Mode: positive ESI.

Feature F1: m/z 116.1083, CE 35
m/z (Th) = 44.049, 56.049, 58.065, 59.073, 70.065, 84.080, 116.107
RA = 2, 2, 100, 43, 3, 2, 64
The ion is C6H14NO+. (p = 0.91). It comes off at 268 s.
Peaks: 116.107 precursor; 58.065 C3H8N+ loss of C3H6O

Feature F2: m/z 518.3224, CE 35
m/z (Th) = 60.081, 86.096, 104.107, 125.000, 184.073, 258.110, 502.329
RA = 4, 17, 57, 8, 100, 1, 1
The ion is C24H50NNaO7P+. Class: Glycerophospholipids. This ion alone may not settle the call. (p = 0.98). It comes off at 269 s.
Peaks: 104.107 C5H14NO+; 86.096 C5H12N+

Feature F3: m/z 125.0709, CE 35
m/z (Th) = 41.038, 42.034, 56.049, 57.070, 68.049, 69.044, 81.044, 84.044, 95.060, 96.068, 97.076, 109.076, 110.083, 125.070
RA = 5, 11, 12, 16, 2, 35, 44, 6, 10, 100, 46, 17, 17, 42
Likely formula C6H8N2O ([M+H]+, ion C6H9N2O+). Class: Azoles. (p = 0.93). It comes off at 281 s.
Possible structures for C6H8N2O [M+H]+ (probability): 2-(3-methylimidazol-4-yl)acetaldehyde, Cn1cncc1CC=O: 0.33; Cn1cnc(CC=O)c1: 0.19; 4-methylpyrazine-1-carbaldehyde, CN1C=CN(C=O)C=C1: 0.03; other: 0.45
Peaks: 125.070 precursor; 97.076 C5H9N2+ loss of CO; 95.060 C5H7N2+ loss of CH2O; 84.044 C4H6NO+ loss of C2H3N; 81.044 C4H5N2+ loss of C2H4O; 69.044 C3H5N2+ loss of C3H4O; 57.070 C4H9+ loss of C2N2O; 56.049 C3H6N+ loss of C3H3NO; 42.034 C2H4N+ loss of C4H5NO; 41.038 C3H5+ loss of C3H4N2O

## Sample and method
Organism or sample type: Homo sapiens
MS platform: Thermo Orbitrap Fusion Lumos Tribrid
Treatment: CD19 CAR T cell therapy
Time: day 28 after CAR T infusion
Clinical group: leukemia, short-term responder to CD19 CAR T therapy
Material: bone marrow serum
Method: HILIC positive
Sample: sample source: Bone marrow serum
Dataset: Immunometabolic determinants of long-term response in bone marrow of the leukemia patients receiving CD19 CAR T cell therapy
